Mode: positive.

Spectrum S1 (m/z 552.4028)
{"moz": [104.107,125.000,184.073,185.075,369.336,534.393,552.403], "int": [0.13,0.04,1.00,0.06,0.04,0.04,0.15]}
Fragments are those of a lysophosphatidylcholine. Mass fits LPC 20:0, C28H58NO7P, as [M+H]+. Retention 7.8 min.
Assigned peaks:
  104.107 C5H14NO+
  125.000 C2H6O4P+
  552.403 C28H59NO7P+ precursor

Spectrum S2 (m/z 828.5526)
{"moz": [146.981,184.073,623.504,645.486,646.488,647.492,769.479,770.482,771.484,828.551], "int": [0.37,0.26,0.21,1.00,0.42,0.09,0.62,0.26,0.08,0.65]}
The ion is C46H80NNaO8P+. Estimated probability 0.98. Retention 8.7 min.
Assigned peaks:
  146.981 C2H5NaO4P+
  769.479 C43H71NaO8P+ (C3H9N lost)
  828.551 C46H80NNaO8P+ precursor

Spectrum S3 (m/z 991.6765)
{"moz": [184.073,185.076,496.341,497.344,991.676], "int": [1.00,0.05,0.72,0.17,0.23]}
The ion is C48H101N2O14P2+. Estimated probability 0.98. Retention 6.4 min.

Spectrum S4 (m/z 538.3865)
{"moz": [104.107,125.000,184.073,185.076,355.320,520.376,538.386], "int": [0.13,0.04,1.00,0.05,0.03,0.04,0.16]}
[M+H]+ of LPC 19:0, C27H56NO7P (rule-based lipid annotation). The spectrum gives chain length, not branching or attachment site. Retention 7.5 min.
Assigned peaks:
  104.107 C5H14NO+
  125.000 C2H6O4P+
  520.376 C27H55NO6P+ (H2O lost)
  538.386 C27H57NO7P+ precursor

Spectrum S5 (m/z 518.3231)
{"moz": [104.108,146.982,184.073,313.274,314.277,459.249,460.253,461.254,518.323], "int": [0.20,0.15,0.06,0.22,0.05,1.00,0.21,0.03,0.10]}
[M+Na]+ of C24H50NO7P. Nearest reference: LPC 16:0; the fit is partial. Branching and the place of the chain on the backbone are not determined. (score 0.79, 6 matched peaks). Retention 6.5 min.
Assigned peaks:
  104.108 C5H14NO+
  146.982 C2H5NaO4P+
  313.274 C19H37O3+
  459.249 C21H41NaO7P+ (C3H9N lost)
  518.323 C24H50NNaO7P+ precursor

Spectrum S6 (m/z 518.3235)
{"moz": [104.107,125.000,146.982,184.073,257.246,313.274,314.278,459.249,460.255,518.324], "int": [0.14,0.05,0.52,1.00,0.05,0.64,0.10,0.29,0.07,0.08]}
The ion is C24H50NNaO7P+. Estimated probability 1.00. Retention 6.4 min.
Assigned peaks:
  104.107 C5H14NO+
  146.982 C2H5NaO4P+
  257.246 C16H33O2+
  313.274 C19H37O3+
  459.249 C21H41NaO7P+ (C3H9N lost)
  518.324 C24H50NNaO7P+ precursor

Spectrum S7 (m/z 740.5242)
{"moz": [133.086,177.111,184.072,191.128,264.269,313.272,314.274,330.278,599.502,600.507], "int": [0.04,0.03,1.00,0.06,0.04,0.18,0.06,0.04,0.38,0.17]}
The ion is C41H75NO8P+. Estimated probability 1.00. Retention 9.0 min.
Assigned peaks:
  191.128 C9H19O4+
  313.272 C19H37O3+
  599.502 C39H67O4+

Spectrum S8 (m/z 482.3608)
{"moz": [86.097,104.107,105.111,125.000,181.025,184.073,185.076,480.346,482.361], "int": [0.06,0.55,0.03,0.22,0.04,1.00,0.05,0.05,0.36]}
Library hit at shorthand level: LPC O-16:0 | C24H52NO6P | [M+H]+. The spectrum gives chain length, not branching or attachment site. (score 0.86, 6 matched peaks). Retention 6.7 min.
Assigned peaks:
  86.097 C5H12N+
  104.107 C5H14NO+
  125.000 C2H6O4P+
  482.361 C24H53NO6P+ precursor

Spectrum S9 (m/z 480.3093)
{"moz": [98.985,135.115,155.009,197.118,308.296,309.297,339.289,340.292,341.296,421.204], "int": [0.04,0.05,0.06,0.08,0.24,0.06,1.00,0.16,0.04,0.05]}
lysophosphatidylethanolamine; LPE 18:1; C23H46NO7P; [M+H]+. Retention 6.6 min.
Assigned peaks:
  135.115 C10H15+
  155.009 C3H8O5P+
  197.118 C11H17O3+
  308.296 C20H38NO+
  339.289 C21H39O3+

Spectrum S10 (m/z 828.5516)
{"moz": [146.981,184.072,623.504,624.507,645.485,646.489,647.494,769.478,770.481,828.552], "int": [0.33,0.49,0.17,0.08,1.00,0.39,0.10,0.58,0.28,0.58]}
The ion is C46H80NNaO8P+. Estimated probability 0.98. Retention 8.6 min.
Assigned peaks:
  146.981 C2H5NaO4P+
  769.478 C43H71NaO8P+ (C3H9N lost)
  828.552 C46H80NNaO8P+ precursor

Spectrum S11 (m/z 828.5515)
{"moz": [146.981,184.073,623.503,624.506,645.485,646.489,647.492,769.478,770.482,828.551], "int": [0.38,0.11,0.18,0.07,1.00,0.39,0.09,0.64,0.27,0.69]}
The ion is C46H80NNaO8P+. Estimated probability 0.98. Retention 8.8 min.
Assigned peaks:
  146.981 C2H5NaO4P+
  769.478 C43H71NaO8P+ (C3H9N lost)
  828.551 C46H80NNaO8P+ precursor

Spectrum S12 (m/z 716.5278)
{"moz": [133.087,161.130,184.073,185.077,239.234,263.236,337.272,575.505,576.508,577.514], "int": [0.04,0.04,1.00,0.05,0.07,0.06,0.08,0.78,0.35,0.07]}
The ion is C39H75NO8P+. Estimated probability 1.00. Retention 9.4 min.
Assigned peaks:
  263.236 C18H31O+
  337.272 C21H37O3+
  575.505 C37H67O4+

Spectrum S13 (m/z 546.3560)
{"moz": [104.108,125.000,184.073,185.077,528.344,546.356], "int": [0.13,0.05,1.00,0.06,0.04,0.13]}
Fragments are those of a lysophosphatidylcholine. Mass fits LPC 20:3, C28H52NO7P, as [M+H]+. Retention 6.6 min.
Assigned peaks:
  104.108 C5H14NO+
  125.000 C2H6O4P+
  546.356 C28H53NO7P+ precursor

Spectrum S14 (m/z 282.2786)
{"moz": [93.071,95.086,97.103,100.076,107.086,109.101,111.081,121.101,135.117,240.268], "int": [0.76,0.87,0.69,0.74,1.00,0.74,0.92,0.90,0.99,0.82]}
Ion formula probably C18H36NO+. Estimated probability 0.82. Retention 7.9 min.
Assigned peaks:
  93.071 C7H9+
  95.086 C7H11+
  100.076 C5H10NO+
  107.086 C8H11+
  109.101 C8H13+
  111.081 C7H11O+
  121.101 C9H13+
  135.117 C10H15+
  240.268 C16H34N+ (C2H2O lost)

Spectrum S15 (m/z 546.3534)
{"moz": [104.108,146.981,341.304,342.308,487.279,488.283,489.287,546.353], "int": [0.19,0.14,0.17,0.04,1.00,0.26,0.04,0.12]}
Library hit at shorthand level: LPC 18:0 | C26H54NO7P | [M+Na]+. Branching and the place of the chain on the backbone are not determined. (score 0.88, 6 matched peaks). Retention 7.2 min.
Assigned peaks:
  104.108 C5H14NO+
  146.981 C2H5NaO4P+
  341.304 C21H41O3+
  487.279 C23H45NaO7P+ (C3H9N lost)
  546.353 C26H54NNaO7P+ precursor

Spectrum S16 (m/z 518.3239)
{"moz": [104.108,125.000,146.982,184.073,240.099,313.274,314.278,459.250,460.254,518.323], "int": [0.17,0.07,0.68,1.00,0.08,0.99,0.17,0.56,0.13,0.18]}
The ion is C24H50NNaO7P+. Estimated probability 1.00. Retention 6.4 min.
Assigned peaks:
  104.108 C5H14NO+
  146.982 C2H5NaO4P+
  313.274 C19H37O3+
  459.250 C21H41NaO7P+ (C3H9N lost)
  518.323 C24H50NNaO7P+ precursor

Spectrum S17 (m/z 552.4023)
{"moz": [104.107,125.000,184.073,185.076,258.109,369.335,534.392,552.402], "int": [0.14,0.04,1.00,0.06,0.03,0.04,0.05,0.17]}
Lipid: LPC 20:0 (C28H58NO7P, [M+H]+). Branching and the place of the chain on the backbone are not determined. Retention 7.9 min.
Assigned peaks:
  104.107 C5H14NO+
  534.392 C28H57NO6P+ (H2O lost)
  552.402 C28H59NO7P+ precursor

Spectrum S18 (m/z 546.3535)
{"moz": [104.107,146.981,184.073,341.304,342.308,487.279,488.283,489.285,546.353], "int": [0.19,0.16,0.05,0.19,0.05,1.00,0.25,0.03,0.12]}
[M+Na]+ of LPC 18:0, C26H54NO7P; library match, given at the level the spectrum supports. Branching and the place of the chain on the backbone are not determined. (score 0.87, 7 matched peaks). Retention 7.2 min.
Assigned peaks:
  104.107 C5H14NO+
  146.981 C2H5NaO4P+
  341.304 C21H41O3+
  487.279 C23H45NaO7P+ (C3H9N lost)
  546.353 C26H54NNaO7P+ precursor

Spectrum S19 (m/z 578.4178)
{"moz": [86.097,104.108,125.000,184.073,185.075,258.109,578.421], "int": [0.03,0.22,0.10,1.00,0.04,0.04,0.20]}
Fragments are those of a lysophosphatidylcholine. Mass fits LPC 22:1, C30H60NO7P, as [M+H]+. Retention 8.0 min.
Assigned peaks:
  125.000 C2H6O4P+
  258.109 C8H21NO6P+
  578.421 C30H61NO7P+ precursor

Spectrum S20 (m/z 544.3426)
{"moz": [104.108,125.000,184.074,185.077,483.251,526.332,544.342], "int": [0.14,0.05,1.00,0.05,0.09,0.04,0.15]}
[M+H]+ of LPC 20:4, C28H50NO7P (rule-based lipid annotation). Double-bond position and branching are not determined. Retention 6.3 min.
Assigned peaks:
  104.108 C5H14NO+
  125.000 C2H6O4P+
  526.332 C28H49NO6P+ (H2O lost)
  544.342 C28H51NO7P+ precursor

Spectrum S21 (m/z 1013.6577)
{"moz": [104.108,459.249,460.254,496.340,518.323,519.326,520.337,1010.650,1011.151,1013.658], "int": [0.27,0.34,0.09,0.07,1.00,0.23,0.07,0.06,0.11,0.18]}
The ion is C48H100N2NaO14P2+. Estimated probability 0.99. Retention 6.5 min.
Assigned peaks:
  104.108 C5H14NO+
  1013.658 C48H100N2NaO14P2+ precursor

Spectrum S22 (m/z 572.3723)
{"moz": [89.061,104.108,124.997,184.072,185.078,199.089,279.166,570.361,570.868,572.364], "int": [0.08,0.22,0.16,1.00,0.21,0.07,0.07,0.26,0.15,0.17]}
Lipid: LPC 22:4 (C30H54NO7P, [M+H]+). Retention 6.8 min.
Assigned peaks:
  104.108 C5H14NO+

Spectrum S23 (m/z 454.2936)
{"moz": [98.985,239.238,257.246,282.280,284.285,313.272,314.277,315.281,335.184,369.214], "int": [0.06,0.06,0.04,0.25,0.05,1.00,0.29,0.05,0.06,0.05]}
Lipid: LPE 16:0 (C21H44NO7P, [M+H]+). The spectrum gives chain length, not branching or attachment site. Retention 6.5 min.
Assigned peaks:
  98.985 H4O4P+
  239.238 C16H31O+
  257.246 C16H33O2+
  282.280 C18H36NO+
  313.272 C19H37O3+

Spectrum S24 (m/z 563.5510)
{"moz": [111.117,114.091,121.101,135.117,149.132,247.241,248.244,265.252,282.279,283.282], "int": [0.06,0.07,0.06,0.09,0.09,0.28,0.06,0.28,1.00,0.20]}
The ion is C36H71N2O2+. Estimated probability 1.00. Retention 7.9 min.
Assigned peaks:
  111.117 C8H15+
  114.091 C6H12NO+
  121.101 C9H13+
  135.117 C10H15+
  149.132 C11H17+
  247.241 C18H31+
  265.252 C18H33O+
  282.279 C18H36NO+

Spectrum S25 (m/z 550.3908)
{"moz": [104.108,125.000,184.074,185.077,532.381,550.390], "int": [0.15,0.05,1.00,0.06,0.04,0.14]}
The ion is C28H57NO7P+. Estimated probability 1.00. Retention 7.3 min.
Assigned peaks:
  125.000 C2H6O4P+
  550.390 C28H57NO7P+ precursor

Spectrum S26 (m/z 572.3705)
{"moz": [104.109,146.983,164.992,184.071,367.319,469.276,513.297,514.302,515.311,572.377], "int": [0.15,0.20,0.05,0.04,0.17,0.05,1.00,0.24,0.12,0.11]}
C28H56NNaO7P+; most likely C28H56NO7P as [M+Na]+. No structure assigned. Estimated probability 0.94. Retention 7.3 min.
Assigned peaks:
  146.983 C4H4O4P+
  164.992 C2H7NaO5P+
  513.297 C25H47NaO7P+ (C3H9N lost)
  515.311 C25H49NaO7P+ (C3H7N lost)

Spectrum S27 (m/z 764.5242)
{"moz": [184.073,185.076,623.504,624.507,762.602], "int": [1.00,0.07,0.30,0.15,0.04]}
The ion is C43H75NO8P+. Likely class: Glycerophospholipids. Estimated probability 0.99. Retention 8.5 min.
Assigned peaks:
  623.504 C41H67O4+

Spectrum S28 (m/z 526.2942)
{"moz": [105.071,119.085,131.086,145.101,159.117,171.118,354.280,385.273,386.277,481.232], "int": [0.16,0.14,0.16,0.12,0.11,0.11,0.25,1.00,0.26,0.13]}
The ion is C27H45NO7P+. Estimated probability 1.00. Retention 6.3 min.
Assigned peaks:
  105.071 C8H9+
  119.085 C9H11+
  131.086 C10H11+
  145.101 C11H13+
  159.117 C12H15+
  171.118 C13H15+
  354.280 C24H36NO+
  385.273 C25H37O3+
  481.232 C25H38O7P+ (C2H7N lost)

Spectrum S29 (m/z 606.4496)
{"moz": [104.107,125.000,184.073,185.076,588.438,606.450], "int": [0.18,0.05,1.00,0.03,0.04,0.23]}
lysophosphatidylcholine; LPC 24:1; C32H64NO7P; [M+H]+. The chain is known only by its carbons and double bonds. Retention 8.9 min.
Assigned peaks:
  104.107 C5H14NO+
  125.000 C2H6O4P+
  606.450 C32H65NO7P+ precursor

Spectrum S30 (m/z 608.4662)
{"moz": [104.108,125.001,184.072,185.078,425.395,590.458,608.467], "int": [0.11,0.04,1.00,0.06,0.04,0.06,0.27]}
LPC 24:0, C32H66NO7P, [M+H]+; lysophosphatidylcholine by its class-specific fragments. Branching and the place of the chain on the backbone are not determined. Retention 8.0 min.
Assigned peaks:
  104.108 C5H14NO+
  425.395 C27H53O3+
  590.458 C32H65NO6P+ (H2O lost)
  608.467 C32H67NO7P+ precursor

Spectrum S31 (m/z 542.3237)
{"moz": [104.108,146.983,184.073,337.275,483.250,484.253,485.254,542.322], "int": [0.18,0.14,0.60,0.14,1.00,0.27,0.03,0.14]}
C26H50NNaO7P+; most likely C26H50NO7P as [M+Na]+. No structure assigned. Estimated probability 0.98. Retention 6.3 min.
Assigned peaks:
  104.108 C5H14NO+
  337.275 C21H37O3+
  483.250 C23H41NaO7P+ (C3H9N lost)
  542.322 C26H50NNaO7P+ precursor

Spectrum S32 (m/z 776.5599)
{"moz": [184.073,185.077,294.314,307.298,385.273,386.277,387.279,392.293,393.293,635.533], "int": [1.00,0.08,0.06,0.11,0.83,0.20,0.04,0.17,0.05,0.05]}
The ion is C45H79NO7P+. Likely class: Glycerophospholipids. Estimated probability 1.00. Retention 9.1 min.
Assigned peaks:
  294.314 C20H40N+
  307.298 C21H39O+

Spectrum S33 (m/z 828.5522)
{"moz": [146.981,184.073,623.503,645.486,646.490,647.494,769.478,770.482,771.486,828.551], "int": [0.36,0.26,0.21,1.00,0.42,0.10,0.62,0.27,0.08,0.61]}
The ion is C46H80NNaO8P+. Estimated probability 0.98. Retention 8.7 min.
Assigned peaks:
  146.981 C2H5NaO4P+
  769.478 C43H71NaO8P+ (C3H9N lost)
  828.551 C46H80NNaO8P+ precursor

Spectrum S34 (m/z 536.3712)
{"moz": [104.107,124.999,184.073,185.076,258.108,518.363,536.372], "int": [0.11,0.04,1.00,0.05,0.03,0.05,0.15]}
Lipid: LPC 19:1 (C27H54NO7P, [M+H]+). Double-bond position and branching are not determined. Retention 7.0 min.
Assigned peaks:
  104.107 C5H14NO+
  124.999 C2H6O4P+
  518.363 C27H53NO6P+ (H2O lost)
  536.372 C27H55NO7P+ precursor

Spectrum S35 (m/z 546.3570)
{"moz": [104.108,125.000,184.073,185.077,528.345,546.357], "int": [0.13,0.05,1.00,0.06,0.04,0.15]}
lysophosphatidylcholine; LPC 20:3; C28H52NO7P; [M+H]+. Retention 6.6 min.
Assigned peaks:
  104.108 C5H14NO+
  125.000 C2H6O4P+
  528.345 C28H51NO6P+ (H2O lost)
  546.357 C28H53NO7P+ precursor

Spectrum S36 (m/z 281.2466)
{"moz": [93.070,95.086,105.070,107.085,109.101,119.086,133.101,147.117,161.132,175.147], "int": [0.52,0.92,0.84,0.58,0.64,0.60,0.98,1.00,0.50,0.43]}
The ion is C18H33O2+. Estimated probability 1.00. Retention 7.9 min.
Assigned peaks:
  93.070 C7H9+
  95.086 C7H11+
  105.070 C8H9+
  107.085 C8H11+
  109.101 C8H13+
  119.086 C9H11+
  133.101 C10H13+
  147.117 C11H15+

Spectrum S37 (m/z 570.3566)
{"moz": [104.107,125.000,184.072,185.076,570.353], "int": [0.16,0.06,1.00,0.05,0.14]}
LPC 22:5, C30H52NO7P, [M+H]+; lysophosphatidylcholine by its class-specific fragments. The chain is known only by its carbons and double bonds. Retention 6.6 min.
Assigned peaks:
  104.107 C5H14NO+
  125.000 C2H6O4P+
  570.353 C30H53NO7P+ precursor

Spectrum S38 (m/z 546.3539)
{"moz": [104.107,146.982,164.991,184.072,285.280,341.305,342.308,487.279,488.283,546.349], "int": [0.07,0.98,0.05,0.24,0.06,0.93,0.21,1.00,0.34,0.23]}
[M+Na]+ of C26H54NO7P. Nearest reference: LPC 18:0; the fit is partial. Branching and the place of the chain on the backbone are not determined. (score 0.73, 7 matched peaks). Retention 7.1 min.
Assigned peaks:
  104.107 C5H14NO+
  146.982 C2H5NaO4P+
  341.305 C21H41O3+
  487.279 C23H45NaO7P+ (C3H9N lost)
  546.349 C26H54NNaO7P+ precursor

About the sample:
Source: Mus musculus
MS platform: impact
Run details: material: caecum tissue; health: colorectal cancer; extract: methanol-water (1:1); method: C18 RP-UHPLC, Bruker Maxis Impact, positive ESI
Project: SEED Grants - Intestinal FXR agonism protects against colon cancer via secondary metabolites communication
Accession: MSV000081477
